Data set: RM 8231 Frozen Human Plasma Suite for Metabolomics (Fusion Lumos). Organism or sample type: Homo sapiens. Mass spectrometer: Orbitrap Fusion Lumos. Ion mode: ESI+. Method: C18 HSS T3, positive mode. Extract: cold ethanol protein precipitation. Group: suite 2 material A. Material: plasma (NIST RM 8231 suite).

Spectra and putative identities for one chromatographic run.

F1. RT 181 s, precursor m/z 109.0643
(53.0381, 183) C4H5+ (loss of C3H4O)
(55.0174, 44) C3H3O+ (loss of C4H6)
(55.0538, 35)
(65.0380, 342) C5H5+ (loss of C2H4O)
(66.0458, 95)
(67.0536, 99) C5H7+ (loss of C2H2O)
(72.9364, 58)
(77.0379, 43) C6H5+ (loss of CH4O)
(79.0535, 260) C6H7+ (loss of CH2O)
(81.0327, 58) C5H5O+ (loss of C2H4)
(81.0691, 346) C6H9+ (loss of CO)
(91.0534, 392) C7H7+ (loss of H2O)
(94.0405, 1000) C6H6O+•
(95.0483, 122) C6H7O+ (loss of CH2)
(105.0438, 45)
(107.0482, 223)
(109.0639, 768) C7H9O+ precursor
Annotation?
Likely formula C7H8O ([M+H]+, ion C7H9O+). (p = 0.99).
Candidates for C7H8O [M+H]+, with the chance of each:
4-methylcyclohexa-2,5-dien-1-one, CC1C=CC(=O)C=C1 0.08
Cc1cccc(O)c1 0.06
O-Cresol, Cc1ccccc1O 0.05
something else 0.81

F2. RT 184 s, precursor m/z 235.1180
(57.0694, 110)
(70.0645, 338) C4H8N+
(82.0518, 126)
(83.0596, 36) C4H7N2+
(84.9590, 36)
(95.0845, 22)
(110.0704, 1000) C5H8N3+
(121.0387, 22) C6H5N2O+
(138.0652, 38) C6H8N3O+ (loss of C5H7NO)
(162.1015, 138) C9H12N3+ (loss of C2H3NO2)
(166.0600, 77) C7H8N3O2+ (loss of C4H7N)
(179.1058, 55)
(179.9858, 21)
(207.1231, 78) C10H15N4O+ (loss of CO)
(217.1072, 56) C11H13N4O+ (loss of H2O)
(235.1179, 958) C11H15N4O2+ precursor
Identity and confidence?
C11H14N4O2, seen as [M+H]+. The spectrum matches Cyclo(his-pro), c1nc[nH]c1CC1NC(=O)C2CCCN2C1=O (MSI level 2).

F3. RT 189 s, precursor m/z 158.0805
(55.0538, 150) C4H7+
(56.0491, 313) C3H6N+
(56.9644, 302)
(58.0647, 281) C3H8N+
(68.0490, 171) C4H6N+ (loss of C3H6O3)
(69.0693, 223) C5H9+ (loss of C2H3NO3)
(70.0646, 478) C4H8N+ (loss of C3H4O3)
(71.0485, 235) C4H7O+ (loss of C3H5NO2)
(71.0599, 161)
(84.0437, 310) C4H6NO+ (loss of C3H6O2)
(84.0801, 290) C5H10N+ (loss of C2H2O3)
(84.9591, 249)
(98.0593, 656) C5H8NO+ (loss of C2H4O2)
(112.0749, 401) C6H10NO+ (loss of CH2O2)
(112.1112, 178)
(129.9852, 268)
(143.9999, 163)
(158.0803, 1000) C7H12NO3+ precursor
Annotation?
The ion is C7H12NO3+. (p = 1.00)

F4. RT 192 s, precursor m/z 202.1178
(56.9644, 43)
(57.0442, 67) C2H5N2+
(62.0595, 89) C2H8NO+
(69.0329, 60) C4H5O+
(70.0645, 762) C4H8N+
(71.0485, 314) C4H7O+
(71.0598, 1000) C3H7N2+
(82.0644, 24)
(84.0801, 49) C5H10N+
(84.9590, 38)
(85.0641, 26)
(88.0749, 101) C4H10NO+
(88.0861, 30)
(102.0905, 193) C5H12NO+
(114.0540, 45) C5H8NO2+ (loss of C3H8N2O)
(115.0381, 68) C5H7O3+ (loss of C3H9N3)
(158.1281, 31)
(202.1176, 137) C8H16N3O3+ precursor
Identity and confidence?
The ion is C8H16N3O3+. (p = 1.00).
Candidates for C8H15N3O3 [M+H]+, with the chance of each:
2-Oxo-5-(3,3-dimethylguanidine-1-yl)pentanoic acid, CN(C)C(N)=NCCCC(=O)C(=O)O 0.32
5-(3,3'-dimethylguanidino)-2-oxopentanoate, CN=C(NC)NCCCC(=O)C(=O)O 0.30
something else 0.38

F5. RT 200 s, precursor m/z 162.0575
(53.9387, 38)
(56.9642, 65)
(58.9944, 53) C2H3S+
(60.0801, 47) C3H10N+
(73.0099, 1000) C3H5S+ (loss of C3H7NO2)
(74.0053, 96) C2H4NS+ (loss of C4H8O2)
(84.9590, 31)
(85.0275, 40) C4H5O2+ (loss of C2H7NS)
(98.0590, 31)
(103.0383, 35)
(105.0692, 31)
(106.0645, 39)
(106.0724, 36)
(116.0700, 37)
(127.0173, 351)
(134.0587, 55)
(145.0305, 90) C6H9O2S+ (loss of NH3)
(162.0540, 107)
Identity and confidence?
The ion is C6H12NO2S+. Likely class: Carboxylic acids and derivatives. (p = 1.00)

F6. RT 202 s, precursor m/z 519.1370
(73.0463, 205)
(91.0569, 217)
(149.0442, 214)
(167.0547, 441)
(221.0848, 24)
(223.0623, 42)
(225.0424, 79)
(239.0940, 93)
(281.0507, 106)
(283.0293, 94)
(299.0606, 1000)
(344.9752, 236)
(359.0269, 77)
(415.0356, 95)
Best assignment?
No annotation.

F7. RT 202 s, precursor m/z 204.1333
(56.9643, 41)
(57.0442, 502) C2H5N2+
(70.0646, 77) C4H8N+
(71.0485, 1000) C4H7O+
(71.0597, 809) C3H7N2+
(84.9589, 40)
(85.0277, 66)
(88.0749, 130) C4H10NO+
(88.0861, 82) C3H10N3+
(99.0432, 99)
(117.0537, 146) C5H9O3+ (loss of C3H9N3)
(127.0856, 30) C6H11N2O+ (loss of C2H7NO2)
(134.0802, 318) C5H12NO3+ (loss of C3H6N2)
(158.1277, 803) C7H16N3O+ (loss of CH2O2)
(173.0913, 43) C7H13N2O3+ (loss of CH5N)
(204.1332, 766) C8H18N3O3+ precursor
Best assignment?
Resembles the [M+H]+ spectrum of Symmetric dimethylarginine (CN=C(NC)NCCCC(N)C(=O)O, m/z 203.1503); the precursor differs by +O -HN. That gives C8H17N3O3 ([M+H]+). Treat the relationship as a lead only.

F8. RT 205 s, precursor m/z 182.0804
(55.9339, 63)
(56.9644, 24)
(91.0535, 646) C7H7+ (loss of C2H5NO3)
(91.9548, 40)
(95.0484, 292) C6H7O+ (loss of C3H5NO2)
(103.0535, 22) C8H7+ (loss of CH5NO3)
(107.0484, 22) C7H7O+ (loss of C2H5NO2)
(109.0640, 22) C7H9O+ (loss of C2H3NO2)
(118.0642, 26) C8H8N+ (loss of CH2O2 + H2O)
(119.0483, 574) C8H7O+ (loss of CH5NO2)
(119.9495, 21)
(123.0432, 659) C7H7O2+ (loss of C2H5NO)
(136.0748, 1000) C8H10NO+ (loss of CH2O2)
(147.0431, 168) C9H7O2+ (loss of H2O + NH3)
(154.0852, 31)
(165.0537, 157) C9H9O3+ (loss of NH3)
(182.0782, 27) C9H12NO3+ precursor
Which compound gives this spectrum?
Neutral formula C9H11NO3 ([M+H]+); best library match Tyrosine, SMILES NC(Cc1ccc(O)cc1)C(=O)O.

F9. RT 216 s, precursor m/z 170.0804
(55.0538, 49) C4H7+
(55.9339, 197)
(56.0489, 50) C3H6N+
(56.9643, 109)
(65.0378, 78) C5H5+
(70.0645, 138) C4H8N+
(84.9588, 61)
(92.0486, 543) C6H6N+ (loss of C2H6O3)
(93.0564, 1000) C6H7N+•
(96.0435, 61) C5H6NO+ (loss of C3H6O2)
(96.0800, 64) C6H10N+ (loss of C2H2O3)
(101.9489, 108)
(110.0589, 86) C6H8NO+ (loss of C2H4O2)
(124.0747, 134) C7H10NO+ (loss of CH2O2)
(124.1111, 67)
(142.0851, 100) C7H12NO2+ (loss of CO)
(152.0697, 71) C8H10NO2+ (loss of H2O)
(170.0802, 227) C8H12NO3+ precursor
Best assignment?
Likely formula C8H11NO3 ([M+H]+, ion C8H12NO3+). (p = 0.71).
Candidates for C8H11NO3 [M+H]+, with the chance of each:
pyridoxine, Cc1ncc(CO)c(CO)c1O 0.12
2-hydroxy-1-[1-(2-hydroxyethyl)pyrrol-2-yl]ethanone, O=C(CO)c1cccn1CCO 0.06
7-(hydroxymethyl)-2,3-dihydro-1H-pyrrolizine-1,2-diol, OCc1ccn2c1C(O)C(O)C2 0.04
something else 0.78

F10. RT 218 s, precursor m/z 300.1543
(73.0463, 23)
(84.9594, 27)
(95.0599, 428) C5H7N2+
(112.0864, 161) C5H10N3+
(150.1019, 167) C8H12N3+
(168.1125, 1000) C8H14N3O+
(267.9985, 48)
(282.0507, 36)
(284.0298, 112)
(300.1547, 52) C13H22N3O5+ precursor
What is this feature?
Likely formula C13H21N3O5 ([M+H]+, ion C13H22N3O5+). (p = 0.92).
Candidates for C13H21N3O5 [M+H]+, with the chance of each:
CCC(=O)NCCc1cn(C2OC(CO)C(O)C2O)cn1 0.35
something else 0.65

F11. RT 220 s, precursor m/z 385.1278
(88.0208, 289) C3H6NS+
(95.0847, 23)
(97.0274, 35) C5H5O2+
(97.0639, 64)
(109.0640, 61)
(134.0260, 933) C4H8NO2S+
(136.0608, 1000) C5H6N5+ protonated adenine
(250.0729, 44)
Annotation?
S-adenosylhomocysteine, C14H20N6O5S, [M+H]+, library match (level 2). SMILES C1(CSCCC(N)C(=O)O)OC(n2cnc3c(N)ncnc32)C(O)C1O

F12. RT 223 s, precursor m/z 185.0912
(55.0174, 131) C3H3O+
(55.0538, 101) C4H7+
(56.9643, 189)
(61.0278, 112) C2H5O2+
(79.0535, 90) C6H7+
(84.9590, 106)
(95.0595, 226) C5H7N2+ (loss of C3H6O3)
(107.0595, 747) C6H7N2+ (loss of C2H6O3)
(111.0545, 245) C5H7N2O+ (loss of C3H6O2)
(119.0595, 318) C7H7N2+ (loss of CH6O3)
(121.0751, 1000) C7H9N2+ (loss of CH2O2 + H2O)
(123.0542, 224) C6H7N2O+ (loss of C2H6O2)
(130.9811, 109)
(131.0594, 238) C8H7N2+ (loss of 3 H2O)
(149.0699, 896) C8H9N2O+ (loss of 2 H2O)
(167.0806, 481) C8H11N2O2+ (loss of H2O)
(171.0127, 106)
(185.0925, 189) C8H13N2O3+ precursor
What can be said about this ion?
Likely formula C8H12N2O3 ([M+H]+, ion C8H13N2O3+). Likely class: Diazines. (p = 0.94).
Candidates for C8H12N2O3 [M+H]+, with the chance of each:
4-pyrazin-2-ylbutane-1,2,3-triol, OCC(O)C(O)Cc1cnccn1 0.49
3-[3-(hydroxymethyl)pyrazin-2-yl]propane-1,2-diol, OCc1nccnc1CC(O)CO 0.04
something else 0.47

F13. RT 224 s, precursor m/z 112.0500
(52.0178, 33)
(56.0490, 19)
(67.0285, 53) C3H3N2+ (loss of CH3NO)
(67.0536, 15)
(68.0125, 57) C3H2NO+ (loss of CH4N2)
(68.0489, 21)
(69.0441, 186) C3H5N2+ (loss of HNCO)
(70.0645, 13)
(71.0234, 13) C2H3N2O+ (loss of C2H3N)
(84.0801, 20)
(94.0392, 85) C4H4N3+ (loss of H2O)
(95.0232, 600) C4H3N2O+ (loss of NH3)
(112.0496, 1000) C4H6N3O+ precursor
Identity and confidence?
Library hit: Cytosine; C4H5N3O; [M+H]+; N=c1ccnc(O)[nH]1.

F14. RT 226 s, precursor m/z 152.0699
(55.9340, 314)
(68.0490, 282) C4H6N+ (loss of C4H4O2)
(79.0536, 503) C6H7+ (loss of C2H3NO2)
(80.0488, 403) C5H6N+ (loss of C3H4O2)
(96.0436, 387) C5H6NO+ (loss of C3H4O)
(96.0800, 374) C6H10N+ (loss of C2O2)
(101.9490, 690)
(106.0033, 453)
(106.0642, 752) C7H8N+ (loss of CH2O2)
(108.0434, 308) C6H6NO+ (loss of C2H4O)
(110.0341, 712)
(110.0592, 715) C6H8NO+ (loss of C2H2O)
(119.9594, 436)
(124.0748, 849) C7H10NO+ (loss of CO)
(128.0445, 291)
(134.0592, 636) C8H8NO+ (loss of H2O)
(135.0291, 467)
(152.0698, 1000) C8H10NO2+ precursor
Identity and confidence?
The ion is C8H10NO2+. (p = 0.99)

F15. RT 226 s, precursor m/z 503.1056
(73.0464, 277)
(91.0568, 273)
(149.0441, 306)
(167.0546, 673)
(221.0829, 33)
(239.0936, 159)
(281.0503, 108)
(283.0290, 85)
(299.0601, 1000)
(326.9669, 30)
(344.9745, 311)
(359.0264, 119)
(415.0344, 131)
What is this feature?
Unassigned.

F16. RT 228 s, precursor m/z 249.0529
(56.9643, 204)
(58.9947, 126) C2H3S+
(81.0691, 210) C6H9+
(84.9590, 641)
(88.0386, 128) C3H6NO2+
(95.0847, 169) C7H11+
(98.9746, 145) H3O4S+
(100.0207, 822) C4H6NS+
(116.0157, 473) C4H6NOS+
(119.0182, 134)
(144.0107, 132) C5H6NO2S+
(146.0263, 404) C5H8NO2S+
(147.0127, 534)
(157.0427, 150) C6H9N2OS+ (loss of C2H4O4)
(161.0283, 248)
(162.0210, 266) C5H8NO3S+ (loss of C3H5NO2)
(203.0472, 1000) C7H11N2O3S+ (loss of CH2O2)
(239.0424, 229)
Best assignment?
Likely formula C8H12N2O5S ([M+H]+, ion C8H13N2O5S+). Likely class: Carboxylic acids and derivatives. (p = 0.94).
Candidates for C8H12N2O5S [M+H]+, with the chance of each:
CC1(C(=O)O)NC(C(=O)NCC(=O)O)CS1 (in silico) 0.07
O=C(O)CNC(=O)C1CSCC(C(=O)O)N1 (in silico) 0.04
something else 0.89

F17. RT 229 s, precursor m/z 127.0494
(53.0382, 853) C4H5+ (loss of CH2N2O2)
(54.0334, 54) C3H4N+ (loss of C2H3NO2)
(55.0174, 1000) C3H3O+ (loss of C2H4N2O)
(55.0538, 139) C4H7+ (loss of CN2O2)
(57.0331, 164) C3H5O+ (loss of C2H2N2O)
(62.9286, 108)
(69.0329, 104) C4H5O+ (loss of CH2N2O)
(71.0485, 354) C4H7O+ (loss of CN2O)
(81.0328, 530)
(81.0692, 98)
(83.0121, 84) C4H3O2+ (loss of CH4N2)
(84.0436, 72) C4H6NO+ (loss of HNCO)
(85.0277, 56) C4H5O2+ (loss of CH2N2)
(99.0025, 88)
(99.0433, 200)
(109.0276, 406)
(110.0229, 125) C5H4NO2+ (loss of NH3)
(113.0180, 126)
Best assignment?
The ion is C5H7N2O2+. (p = 0.99)

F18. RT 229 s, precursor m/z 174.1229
(56.9643, 86)
(57.0442, 655) C2H5N2+
(68.0491, 24)
(69.0329, 102) C4H5O+
(71.0597, 1000) C3H7N2+
(84.9589, 51)
(86.0593, 130) C4H8NO+ (loss of C3H8N2O)
(87.0433, 965) C4H7O2+ (loss of C3H9N3)
(88.0861, 60) C3H10N3+ (loss of C4H6O2)
(97.0752, 64) C5H9N2+ (loss of C2H7NO2)
(104.0699, 191) C4H10NO2+ (loss of C3H6N2)
(125.0702, 135) C6H9N2O+ (loss of CH7NO)
(128.1062, 25)
(143.0805, 81) C6H11N2O2+ (loss of CH5N)
(145.9969, 27)
(146.0588, 45)
(160.0130, 25)
(174.1229, 708) C7H16N3O2+ precursor
Which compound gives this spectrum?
Likely formula C7H15N3O2 ([M+H]+, ion C7H16N3O2+). Likely class: Carboxylic acids and derivatives. (p = 0.98).
Candidates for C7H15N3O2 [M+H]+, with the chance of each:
CN=C(NC)NCCCC(=O)O (in silico) 0.21
something else 0.79

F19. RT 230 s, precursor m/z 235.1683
(55.0537, 62) C4H7+
(56.9644, 123)
(57.0694, 917) C4H9+
(67.0537, 100) C5H7+
(69.0692, 54) C5H9+
(79.0536, 53) C6H7+
(81.0692, 147) C6H9+
(84.9590, 254)
(91.0534, 66) C7H7+
(93.0691, 82) C7H9+
(95.0847, 108) C7H11+
(107.0844, 57) C8H11+
(109.1001, 55) C8H13+
(121.1001, 76) C9H13+
(123.0427, 60) C7H7O2+
(133.1004, 59) C10H13+
(179.1057, 465) C11H15O2+ (loss of C4H8)
(235.1682, 1000) C15H23O2+ precursor
What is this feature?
The ion is C15H23O2+. May be an in-source fragment. (p = 1.00)

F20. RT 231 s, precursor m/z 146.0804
(56.0490, 214) C3H6N+ (loss of C3H6O3)
(56.9644, 169)
(58.9945, 176)
(71.0485, 174) C4H7O+ (loss of C2H5NO2)
(72.0518, 190)
(81.0327, 219) C5H5O+ (loss of CH7NO2)
(82.0644, 366) C5H8N+ (loss of CH2O2 + H2O)
(83.0484, 175) C5H7O+ (loss of CH5NO2)
(84.0436, 164) C4H6NO+ (loss of C2H6O2)
(86.0593, 1000) C4H8NO+ (loss of C2H4O2)
(91.0535, 310)
(100.0207, 307)
(100.0465, 421)
(100.0749, 426) C5H10NO+ (loss of CH2O2)
(118.0642, 437)
(128.0486, 251)
(128.0698, 222) C6H10NO2+ (loss of H2O)
(146.0803, 328) C6H12NO3+ precursor
Best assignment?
The ion is C6H12NO3+. (p = 1.00)

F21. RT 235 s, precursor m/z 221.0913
(56.9643, 52)
(67.0536, 27)
(81.0692, 33)
(82.0279, 31)
(84.9589, 53)
(91.0566, 28)
(94.0643, 50) C6H8N+
(95.0847, 36)
(130.0642, 756) C9H8N+ (loss of C2H5NO3)
(132.0435, 498) C8H6NO+ (loss of C3H7NO2)
(148.0745, 36)
(157.0751, 428) C10H9N2+ (loss of CH2O2 + H2O)
(158.0590, 1000) C10H8NO+ (loss of CH5NO2)
(175.0856, 791) C10H11N2O+ (loss of CH2O2)
(176.0694, 24)
(203.0804, 81) C11H11N2O2+ (loss of H2O)
(204.0644, 25)
(221.0911, 59) C11H13N2O3+ precursor
Which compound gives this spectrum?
Likely formula C11H12N2O3 ([M+H]+, ion C11H13N2O3+). (p = 0.94).
Candidates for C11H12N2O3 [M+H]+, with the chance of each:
Oxindolylalanine, NC(CC1C(=O)Nc2ccccc21)C(=O)O 0.49
O=C(O)C1CC2c3ccccc3NOC2N1 0.04
2-(3-amino-2-oxo-3,4-dihydro-1H-quinolin-4-yl)acetic acid, NC1C(=O)Nc2ccccc2C1CC(=O)O 0.04
O=C(O)C1CC2(O)c3ccccc3NC2N1 0.03
something else 0.40

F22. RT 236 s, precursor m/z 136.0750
(53.0382, 124) C4H5+ (loss of C4H5NO)
(55.9340, 121)
(56.9644, 319)
(59.9401, 93)
(71.9512, 103)
(80.0488, 205) C5H6N+ (loss of C3H4O)
(80.0570, 92)
(84.9590, 495)
(85.9624, 426)
(91.0535, 1000) C7H7+ (loss of CH3NO)
(92.0488, 198) C6H6N+ (loss of C2H4O)
(93.0563, 97)
(108.0435, 172) C6H6NO+ (loss of C2H4)
(108.0799, 131) C7H10N+ (loss of CO)
(109.0099, 180)
(119.0345, 187)
(119.0480, 102) C8H7O+ (loss of NH3)
(136.0747, 432) C8H10NO+ precursor
Best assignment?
The ion is C8H10NO+. (p = 0.98)

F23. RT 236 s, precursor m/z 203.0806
(56.9643, 37)
(84.9591, 25)
(91.0537, 22)
(105.0691, 21)
(130.0643, 609) C9H8N+ (loss of C2H3NO2)
(157.0753, 1000) C10H9N2+ (loss of CH2O2)
(185.0705, 56) C11H9N2O+ (loss of H2O)
(203.0811, 357) C11H11N2O2+ precursor
Identity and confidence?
The ion is C11H11N2O2+. (p = 1.00)

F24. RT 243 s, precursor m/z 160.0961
(57.0330, 103) C3H5O+
(69.0329, 208) C4H5O+ (loss of C3H9NO2)
(70.0645, 314) C4H8N+ (loss of C3H6O3)
(72.0802, 53) C4H10N+ (loss of C3H4O3)
(86.0593, 289) C4H8NO+ (loss of C3H6O2)
(96.0800, 101) C6H10N+ (loss of CH2O2 + H2O)
(98.0592, 1000) C5H8NO+ (loss of C2H6O2)
(114.0904, 138) C6H12NO+ (loss of CH2O2)
(115.0533, 65)
(117.0564, 120)
(118.0642, 428)
(124.0748, 128) C7H10NO+ (loss of 2 H2O)
(130.0641, 170)
(131.9810, 66)
(132.0798, 202)
(142.0853, 571) C7H12NO2+ (loss of H2O)
(145.9971, 53)
(160.0960, 130) C7H14NO3+ precursor
What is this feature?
Likely formula C7H13NO3 ([M+H]+, ion C7H14NO3+). (p = 0.99).
Candidates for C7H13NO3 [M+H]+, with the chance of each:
1-(2,3-dihydroxypropyl)pyrrolidin-2-one, O=C1CCCN1CC(O)CO (in silico) 0.15
2-(2-hydroxypropyl)oxazinan-6-one, CC(O)CN1CCCC(=O)O1 0.07
something else 0.78

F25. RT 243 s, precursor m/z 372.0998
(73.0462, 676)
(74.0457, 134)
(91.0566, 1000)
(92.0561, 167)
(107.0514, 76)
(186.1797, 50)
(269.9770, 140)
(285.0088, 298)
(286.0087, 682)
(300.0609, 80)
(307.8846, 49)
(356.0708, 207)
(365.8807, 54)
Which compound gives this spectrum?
Not annotated.

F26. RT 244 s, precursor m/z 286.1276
(60.0803, 80) C3H10N+
(84.9590, 24)
(85.0276, 1000) C4H5O2+
(97.0276, 25)
(125.0224, 501) C6H5O3+
(143.0329, 25)
(144.1010, 44) C7H14NO2+
(209.0435, 450) C10H9O5+ (loss of C3H11NO)
(227.0541, 76) C10H11O6+ (loss of C3H9N)
(269.9777, 46)
(286.1277, 128) C13H20NO6+ precursor
Annotation?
The ion is C13H20NO6+. (p = 0.99)

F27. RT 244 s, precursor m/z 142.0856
(55.0174, 190) C3H3O+ (loss of C4H9NO)
(55.0538, 256) C4H7+ (loss of C3H5NO2)
(56.0491, 275) C3H6N+ (loss of C4H6O2)
(56.9643, 175)
(58.0648, 249) C3H8N+ (loss of C4H4O2)
(68.0490, 540) C4H6N+ (loss of C3H6O2)
(69.0331, 202) C4H5O+ (loss of C3H7NO)
(69.0694, 185) C5H9+ (loss of C2H3NO2)
(70.0645, 705) C4H8N+ (loss of C3H4O2)
(82.0644, 267) C5H8N+ (loss of C2H4O2)
(84.0801, 425) C5H10N+ (loss of C2H2O2)
(86.0593, 514) C4H8NO+ (loss of C3H4O)
(96.0434, 283) C5H6NO+ (loss of C2H6O)
(96.0800, 718) C6H10N+ (loss of CH2O2)
(98.0593, 516) C5H8NO+ (loss of C2H4O)
(114.0904, 617) C6H12NO+ (loss of CO)
(115.0534, 198)
(142.0856, 1000) C7H12NO2+ precursor
Identity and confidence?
The ion is C7H12NO2+. May be an in-source fragment. (p = 0.99) Co-elutes with F24, which gives this ion as a fragment: possibly formed in the source.

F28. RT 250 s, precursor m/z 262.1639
(56.9643, 144)
(57.0694, 108) C4H9+
(67.0536, 295) C5H7+
(69.0691, 170) C5H9+
(81.0691, 387) C6H9+
(84.9589, 474)
(85.0276, 1000) C4H5O2+
(86.0310, 525)
(93.0690, 148) C7H9+
(95.0847, 375) C7H11+
(97.0639, 113) C6H9O+
(105.0691, 109) C8H9+
(107.0849, 106) C8H11+
(109.1002, 227) C8H13+
(119.0848, 106) C9H11+
(121.1001, 141) C9H13+
(133.1003, 176) C10H13+
(146.0519, 105)
What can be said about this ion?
[M+H]+ of CAR 5:0;O, C12H23NO5 (rule-based lipid annotation).

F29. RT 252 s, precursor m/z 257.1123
(55.0539, 130) C4H7+
(56.9642, 99)
(57.0694, 396) C4H9+
(67.0536, 114) C5H7+
(69.0694, 136) C5H9+
(71.0849, 172) C5H11+
(81.0694, 117) C6H9+
(82.0646, 188) C5H8N+
(84.9589, 518)
(95.0847, 141) C7H11+
(108.0434, 853) C6H6NO+
(125.0699, 739) C6H9N2O+
(147.1156, 105)
(149.0222, 198) C8H5O3+
(225.0429, 126)
(228.9999, 120)
(240.0853, 767) C11H14NO5+ (loss of NH3)
(257.1117, 1000) C11H17N2O5+ precursor
Best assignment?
Likely formula C11H16N2O5 ([M+H]+, ion C11H17N2O5+). (p = 0.80).
Candidates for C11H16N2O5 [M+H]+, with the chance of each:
1-(beta-Ribofuranosyl)-1,4-dihydronicotinamide, NC(=O)C1=CN(C2OC(CO)C(O)C2O)C=CC1 0.39
NC(=O)C1=CN(C2OC(CO)C(O)C2O)CC=C1 0.16
NC(=O)C1=CC=CN(C2OC(CO)C(O)C2O)C1 0.13
something else 0.32
